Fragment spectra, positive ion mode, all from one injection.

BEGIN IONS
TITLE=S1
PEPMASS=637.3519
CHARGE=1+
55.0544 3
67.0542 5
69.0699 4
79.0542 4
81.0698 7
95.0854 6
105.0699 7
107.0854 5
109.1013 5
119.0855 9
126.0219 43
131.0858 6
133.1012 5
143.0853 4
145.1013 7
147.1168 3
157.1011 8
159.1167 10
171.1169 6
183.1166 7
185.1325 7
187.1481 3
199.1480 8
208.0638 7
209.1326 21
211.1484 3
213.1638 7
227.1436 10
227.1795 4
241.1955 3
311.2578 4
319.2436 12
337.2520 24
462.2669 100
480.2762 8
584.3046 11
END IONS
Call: Likely formula C33H49NO8S ([M+NH4]+, ion C33H53N2O8S+). Likely class: Steroids and steroid derivatives. Estimated probability 0.95. It comes off at 432 s.
Chance of each structure for C33H49NO8S [M+NH4]+: CC(CCC(=O)NCCS(=O)(=O)O)C1CCC2C3C(O)CC4CC(OC(=O)c5ccccc5)CCC4(C)C3CC(O)C12C (in silico) (0.19); CC(CCC(=O)NCCS(=O)(=O)O)C1CCC2C3C(O)CC4CC(O)CCC4(C)C3CC(OC(=O)c3ccccc3)C12C (in silico) (0.03); none of these (0.78)
Fragment ions: m/z 67.0542 C5H7+; m/z 81.0698 C6H9+; m/z 95.0854 C7H11+; m/z 105.0699 C8H9+; m/z 107.0854 C8H11+; m/z 109.1013 C8H13+; m/z 119.0855 C9H11+; m/z 126.0219 C2H8NO3S+; m/z 131.0858 C10H11+; m/z 133.1012 C10H13+; m/z 143.0853 C11H11+; m/z 145.1013 C11H13+; m/z 157.1011 C12H13+; m/z 159.1167 C12H15+; m/z 171.1169 C13H15+; m/z 183.1166 C14H15+; m/z 185.1325 C14H17+; m/z 199.1480 C15H19+; m/z 208.0638 C7H14NO4S+; m/z 213.1638 C16H21+; m/z 227.1436 C16H19O+; m/z 227.1795 C17H23+; m/z 462.2669 C26H40NO4S+; m/z 480.2762 C26H42NO5S+; m/z 584.3046 C33H46NO6S+ loss of 2 H2O + NH3

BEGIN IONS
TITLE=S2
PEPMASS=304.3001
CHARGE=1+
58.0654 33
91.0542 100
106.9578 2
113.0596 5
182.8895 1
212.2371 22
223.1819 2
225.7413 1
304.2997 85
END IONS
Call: Benzododecinium, CCCCCCCCCCCC[N+](C)(C)Cc1ccccc1 or a close isomer (C21H38N, [M]+). Likely class: Benzene and substituted derivatives. Estimated probability 0.97. It comes off at 406 s.
Chance of each structure for C21H38N [M]+: Benzododecinium, CCCCCCCCCCCC[N+](C)(C)Cc1ccccc1 (0.97); none of these (0.03)
Fragment ions: m/z 58.0654 C3H8N+; m/z 91.0542 C7H7+; m/z 212.2371 C14H30N+ loss of C7H8; m/z 304.2997 C21H38N+ precursor

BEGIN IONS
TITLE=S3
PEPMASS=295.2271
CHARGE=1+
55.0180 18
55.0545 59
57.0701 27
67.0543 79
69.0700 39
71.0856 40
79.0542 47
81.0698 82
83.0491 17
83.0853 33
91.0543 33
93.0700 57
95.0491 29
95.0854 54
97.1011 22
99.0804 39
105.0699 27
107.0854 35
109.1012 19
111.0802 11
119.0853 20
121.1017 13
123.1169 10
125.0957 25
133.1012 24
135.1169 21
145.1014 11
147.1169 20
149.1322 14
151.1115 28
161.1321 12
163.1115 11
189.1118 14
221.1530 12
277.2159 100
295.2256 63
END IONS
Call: Ion formula C18H31O3+; adduct and structure open. Estimated probability 1.00. It comes off at 413 s.
Fragment ions: m/z 55.0180 C3H3O+; m/z 55.0545 C4H7+; m/z 57.0701 C4H9+; m/z 67.0543 C5H7+; m/z 69.0700 C5H9+; m/z 71.0856 C5H11+; m/z 79.0542 C6H7+; m/z 81.0698 C6H9+; m/z 83.0491 C5H7O+; m/z 83.0853 C6H11+; m/z 91.0543 C7H7+; m/z 93.0700 C7H9+; m/z 95.0491 C6H7O+; m/z 95.0854 C7H11+; m/z 97.1011 C7H13+; m/z 99.0804 C6H11O+; m/z 105.0699 C8H9+; m/z 107.0854 C8H11+; m/z 109.1012 C8H13+; m/z 111.0802 C7H11O+; m/z 119.0853 C9H11+; m/z 121.1017 C9H13+; m/z 123.1169 C9H15+; m/z 125.0957 C8H13O+; m/z 133.1012 C10H13+; m/z 135.1169 C10H15+; m/z 145.1014 C11H13+; m/z 147.1169 C11H15+; m/z 149.1322 C11H17+; m/z 151.1115 C10H15O+; m/z 161.1321 C12H17+; m/z 163.1115 C11H15O+; m/z 221.1530 C14H21O2+ loss of C4H10O; m/z 277.2159 C18H29O2+ loss of H2O; m/z 295.2256 C18H31O3+ precursor

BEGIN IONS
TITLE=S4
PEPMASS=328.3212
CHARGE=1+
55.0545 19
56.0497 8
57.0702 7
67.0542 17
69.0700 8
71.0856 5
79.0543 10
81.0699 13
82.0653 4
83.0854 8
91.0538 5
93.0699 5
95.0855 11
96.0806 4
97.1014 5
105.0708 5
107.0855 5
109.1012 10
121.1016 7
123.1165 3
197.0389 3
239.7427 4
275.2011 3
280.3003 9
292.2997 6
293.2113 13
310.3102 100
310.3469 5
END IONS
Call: Level 3: related to SPB 17:1;O2, with +C3H6 (+42.0470 Da). Formula C20H41NO2, [M+H]+. Likely change: C3H6 more (longer chain). The link is tentative. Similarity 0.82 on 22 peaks. It comes off at 432 s.
Fragment ions: m/z 55.0545 C4H7+; m/z 56.0497 C3H6N+; m/z 57.0702 C4H9+; m/z 67.0542 C5H7+; m/z 69.0700 C5H9+; m/z 71.0856 C5H11+; m/z 79.0543 C6H7+; m/z 81.0699 C6H9+; m/z 82.0653 C5H8N+; m/z 83.0854 C6H11+; m/z 91.0538 C7H7+; m/z 93.0699 C7H9+; m/z 95.0855 C7H11+; m/z 96.0806 C6H10N+; m/z 97.1014 C7H13+; m/z 107.0855 C8H11+; m/z 109.1012 C8H13+; m/z 121.1016 C9H13+; m/z 123.1165 C9H15+; m/z 280.3003 C19H38N+ loss of CH4O2; m/z 292.2997 C20H38N+ loss of 2 H2O; m/z 310.3102 C20H40NO+ loss of H2O

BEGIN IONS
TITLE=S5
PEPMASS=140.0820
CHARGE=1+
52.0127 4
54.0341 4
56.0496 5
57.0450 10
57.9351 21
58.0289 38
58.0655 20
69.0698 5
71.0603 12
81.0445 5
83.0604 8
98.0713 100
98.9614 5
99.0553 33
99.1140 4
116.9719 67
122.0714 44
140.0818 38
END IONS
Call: Ion formula C6H10N3O+; adduct and structure open. Estimated probability 0.98. It comes off at 414 s.
Fragment ions: m/z 54.0341 C3H4N+ loss of C3H6N2O; m/z 56.0496 C3H6N+ loss of C3H4N2O; m/z 57.0450 C2H5N2+ loss of C4H5NO; m/z 58.0289 C2H4NO+ loss of C4H6N2; m/z 58.0655 C3H8N+ loss of C3H2N2O; m/z 69.0698 C5H9+ loss of CHN3O; m/z 71.0603 C3H7N2+ loss of C3H3NO; m/z 81.0445 C4H5N2+ loss of C2H5NO; m/z 83.0604 C4H7N2+ loss of C2H3NO; m/z 98.0713 C4H8N3+ loss of C2H2O; m/z 99.0553 C4H7N2O+ loss of C2H3N; m/z 122.0714 C6H8N3+ loss of H2O; m/z 140.0818 C6H10N3O+ precursor

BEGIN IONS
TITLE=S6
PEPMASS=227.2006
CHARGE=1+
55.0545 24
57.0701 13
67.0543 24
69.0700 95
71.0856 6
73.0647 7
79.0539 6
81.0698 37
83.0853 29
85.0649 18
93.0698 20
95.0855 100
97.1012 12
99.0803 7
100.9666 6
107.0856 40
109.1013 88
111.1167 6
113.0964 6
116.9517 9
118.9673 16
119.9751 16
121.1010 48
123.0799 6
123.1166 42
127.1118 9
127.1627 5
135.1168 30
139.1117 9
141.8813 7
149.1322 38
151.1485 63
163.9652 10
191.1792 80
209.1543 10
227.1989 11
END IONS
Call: Likely formula C14H26O2 ([M+H]+, ion C14H27O2+). Estimated probability 0.95. It comes off at 409 s.
Fragment ions: m/z 55.0545 C4H7+; m/z 57.0701 C4H9+; m/z 67.0543 C5H7+; m/z 69.0700 C5H9+; m/z 71.0856 C5H11+; m/z 73.0647 C4H9O+; m/z 79.0539 C6H7+; m/z 81.0698 C6H9+; m/z 83.0853 C6H11+; m/z 85.0649 C5H9O+; m/z 93.0698 C7H9+; m/z 95.0855 C7H11+; m/z 97.1012 C7H13+; m/z 99.0803 C6H11O+; m/z 107.0856 C8H11+; m/z 109.1013 C8H13+; m/z 111.1167 C8H15+; m/z 113.0964 C7H13O+; m/z 121.1010 C9H13+; m/z 123.0799 C8H11O+; m/z 123.1166 C9H15+; m/z 127.1118 C8H15O+; m/z 139.1117 C9H15O+ loss of C5H12O; m/z 149.1322 C11H17+ loss of C3H10O2; m/z 151.1485 C11H19+ loss of C3H8O2; m/z 191.1792 C14H23+ loss of 2 H2O; m/z 227.1989 C14H27O2+ precursor

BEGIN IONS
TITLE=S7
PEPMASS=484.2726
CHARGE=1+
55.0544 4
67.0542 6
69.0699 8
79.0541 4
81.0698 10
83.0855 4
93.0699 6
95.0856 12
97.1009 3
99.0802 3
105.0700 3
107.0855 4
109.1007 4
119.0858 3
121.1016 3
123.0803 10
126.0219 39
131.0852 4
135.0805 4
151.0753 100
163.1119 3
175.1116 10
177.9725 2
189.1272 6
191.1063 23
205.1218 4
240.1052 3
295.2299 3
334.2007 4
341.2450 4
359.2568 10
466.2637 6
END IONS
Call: Ion formula C25H42NO6S+; adduct and structure open. Likely class: Prenol lipids. Estimated probability 1.00. It comes off at 412 s.
Fragment ions: m/z 55.0544 C4H7+; m/z 67.0542 C5H7+; m/z 69.0699 C5H9+; m/z 81.0698 C6H9+; m/z 93.0699 C7H9+; m/z 95.0856 C7H11+; m/z 123.0803 C8H11O+; m/z 126.0219 C2H8NO3S+; m/z 151.0753 C9H11O2+; m/z 175.1116 C12H15O+; m/z 189.1272 C13H17O+; m/z 191.1063 C12H15O2+; m/z 359.2568 C23H35O3+; m/z 466.2637 C25H40NO5S+ loss of H2O

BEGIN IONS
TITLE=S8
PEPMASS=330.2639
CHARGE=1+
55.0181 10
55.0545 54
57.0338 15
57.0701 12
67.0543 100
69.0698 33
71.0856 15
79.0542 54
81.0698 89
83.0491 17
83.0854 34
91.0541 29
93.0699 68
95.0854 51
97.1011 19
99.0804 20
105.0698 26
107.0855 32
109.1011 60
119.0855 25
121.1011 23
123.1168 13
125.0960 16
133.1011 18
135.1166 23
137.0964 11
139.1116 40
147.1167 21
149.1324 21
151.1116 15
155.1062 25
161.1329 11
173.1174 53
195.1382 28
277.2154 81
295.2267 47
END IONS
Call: Likely formula C18H32O4 ([M+NH4]+, ion C18H36NO4+). Estimated probability 0.99. It comes off at 414 s.
Fragment ions: m/z 55.0181 C3H3O+; m/z 55.0545 C4H7+; m/z 57.0338 C3H5O+; m/z 57.0701 C4H9+; m/z 67.0543 C5H7+; m/z 69.0698 C5H9+; m/z 71.0856 C5H11+; m/z 79.0542 C6H7+; m/z 81.0698 C6H9+; m/z 83.0491 C5H7O+; m/z 83.0854 C6H11+; m/z 91.0541 C7H7+; m/z 93.0699 C7H9+; m/z 95.0854 C7H11+; m/z 97.1011 C7H13+; m/z 99.0804 C6H11O+; m/z 105.0698 C8H9+; m/z 107.0855 C8H11+; m/z 109.1011 C8H13+; m/z 119.0855 C9H11+; m/z 121.1011 C9H13+; m/z 123.1168 C9H15+; m/z 125.0960 C8H13O+; m/z 133.1011 C10H13+; m/z 135.1166 C10H15+; m/z 137.0964 C9H13O+; m/z 139.1116 C9H15O+; m/z 147.1167 C11H15+; m/z 149.1324 C11H17+; m/z 151.1116 C10H15O+; m/z 155.1062 C9H15O2+; m/z 161.1329 C12H17+; m/z 173.1174 C9H17O3+; m/z 277.2154 C18H29O2+ loss of 2 H2O + NH3; m/z 295.2267 C18H31O3+ loss of H2O + NH3

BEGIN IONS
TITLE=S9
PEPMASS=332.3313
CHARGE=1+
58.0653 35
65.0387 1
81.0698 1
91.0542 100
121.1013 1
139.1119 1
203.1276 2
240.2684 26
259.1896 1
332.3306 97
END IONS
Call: Ion formula C23H42N+; adduct and structure open. Likely class: Benzene and substituted derivatives. Estimated probability 1.00. It comes off at 432 s.
Fragment ions: m/z 58.0653 C3H8N+; m/z 91.0542 C7H7+; m/z 240.2684 C16H34N+ loss of C7H8; m/z 332.3306 C23H42N+ precursor

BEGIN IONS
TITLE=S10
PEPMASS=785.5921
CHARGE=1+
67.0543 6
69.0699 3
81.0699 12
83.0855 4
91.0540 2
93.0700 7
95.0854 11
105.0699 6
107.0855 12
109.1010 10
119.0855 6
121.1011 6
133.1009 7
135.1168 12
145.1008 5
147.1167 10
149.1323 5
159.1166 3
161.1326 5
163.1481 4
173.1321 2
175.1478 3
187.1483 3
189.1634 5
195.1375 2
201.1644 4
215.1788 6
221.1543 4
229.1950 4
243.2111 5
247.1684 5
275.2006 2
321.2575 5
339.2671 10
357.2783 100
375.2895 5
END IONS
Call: Ion formula C48H81O8+; adduct and structure open. Likely class: Steroids and steroid derivatives. Estimated probability 1.00. It comes off at 419 s.
Chance of each structure for C24H40O4 [2M+H]+: Deoxycholic acid, CC(CCC(=O)O)C1CCC2C3CCC4CC(O)CCC4(C)C3CC(O)C12C (0.30); ChenoDeoxyCholic acid, CC(CCC(=O)O)C1CCC2C3C(O)CC4CC(O)CCC4(C)C3CCC12C (0.04); none of these (0.66)
Fragment ions: m/z 67.0543 C5H7+; m/z 81.0699 C6H9+; m/z 93.0700 C7H9+; m/z 95.0854 C7H11+; m/z 105.0699 C8H9+; m/z 107.0855 C8H11+; m/z 109.1010 C8H13+; m/z 119.0855 C9H11+; m/z 121.1011 C9H13+; m/z 133.1009 C10H13+; m/z 135.1168 C10H15+; m/z 145.1008 C11H13+; m/z 147.1167 C11H15+; m/z 149.1323 C11H17+; m/z 161.1326 C12H17+; m/z 189.1634 C14H21+; m/z 201.1644 C15H21+; m/z 215.1788 C16H23+; m/z 229.1950 C17H25+; m/z 243.2111 C18H27+; m/z 247.1684 C16H23O2+; m/z 321.2575 C24H33+; m/z 339.2671 C24H35O+; m/z 357.2783 C24H37O2+; m/z 375.2895 C24H39O3+

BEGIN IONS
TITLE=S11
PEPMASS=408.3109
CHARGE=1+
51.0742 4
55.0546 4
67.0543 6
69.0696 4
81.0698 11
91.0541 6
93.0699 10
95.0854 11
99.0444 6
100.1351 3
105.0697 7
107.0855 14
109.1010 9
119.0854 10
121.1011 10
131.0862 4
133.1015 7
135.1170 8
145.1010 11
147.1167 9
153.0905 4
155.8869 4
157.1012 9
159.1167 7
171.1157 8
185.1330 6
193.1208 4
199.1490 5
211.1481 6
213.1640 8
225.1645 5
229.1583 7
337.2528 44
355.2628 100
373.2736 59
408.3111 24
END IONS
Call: Ion formula C24H42NO4+; adduct and structure open. Likely class: Steroids and steroid derivatives. Estimated probability 1.00. It comes off at 417 s.
Chance of each structure for C24H38O4 [M+NH4]+: Apocholic acid, CC(CCC(=O)O)C1CCC2=C3CCC4CC(O)CCC4(C)C3CC(O)C21C (0.37); 7alpha-hydroxy-3-oxo-5beta-cholan-24-oate, CC(CCC(=O)O)C1CCC2C3C(O)CC4CC(=O)CCC4(C)C3CCC12C (0.07); none of these (0.56)
Fragment ions: m/z 55.0546 C4H7+; m/z 67.0543 C5H7+; m/z 69.0696 C5H9+; m/z 81.0698 C6H9+; m/z 91.0541 C7H7+; m/z 93.0699 C7H9+; m/z 95.0854 C7H11+; m/z 99.0444 C5H7O2+; m/z 105.0697 C8H9+; m/z 107.0855 C8H11+; m/z 109.1010 C8H13+; m/z 119.0854 C9H11+; m/z 121.1011 C9H13+; m/z 131.0862 C10H11+; m/z 133.1015 C10H13+; m/z 135.1170 C10H15+; m/z 145.1010 C11H13+; m/z 147.1167 C11H15+; m/z 153.0905 C9H13O2+; m/z 157.1012 C12H13+; m/z 159.1167 C12H15+; m/z 185.1330 C14H17+; m/z 199.1490 C15H19+; m/z 211.1481 C16H19+; m/z 213.1640 C16H21+; m/z 337.2528 C24H33O+ loss of H9NO3; m/z 355.2628 C24H35O2+ loss of 2 H2O + NH3; m/z 373.2736 C24H37O3+ loss of H2O + NH3; m/z 408.3111 C24H42NO4+ precursor

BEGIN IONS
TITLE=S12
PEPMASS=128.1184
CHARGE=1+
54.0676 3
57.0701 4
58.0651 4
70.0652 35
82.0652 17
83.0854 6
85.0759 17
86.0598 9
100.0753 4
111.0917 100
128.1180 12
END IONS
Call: Likely formula C6H13N3 ([M+H]+, ion C6H14N3+). Estimated probability 0.90. It comes off at 415 s.
Chance of each structure for C6H13N3 [M+H]+: 2-(2-methyl-4,5-dihydroimidazol-1-yl)ethanamine, CC1=NCCN1CCN (0.23); (2-methyl-1,4,5,6-tetrahydropyrimidin-6-yl)methanamine, CC1=NCCC(CN)N1 (0.06); 2,6-dimethyl-1,4,5,6-tetrahydropyrimidin-4-amine, CC1=NC(N)CC(C)N1 (0.04); none of these (0.67)
Fragment ions: m/z 70.0652 C4H8N+ loss of C2H6N2; m/z 82.0652 C5H8N+ loss of CH6N2; m/z 85.0759 C4H9N2+ loss of C2H5N; m/z 111.0917 C6H11N2+ loss of NH3; m/z 128.1180 C6H14N3+ precursor

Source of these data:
Source: Mus musculus
Instrument: Q Exactive
Dataset: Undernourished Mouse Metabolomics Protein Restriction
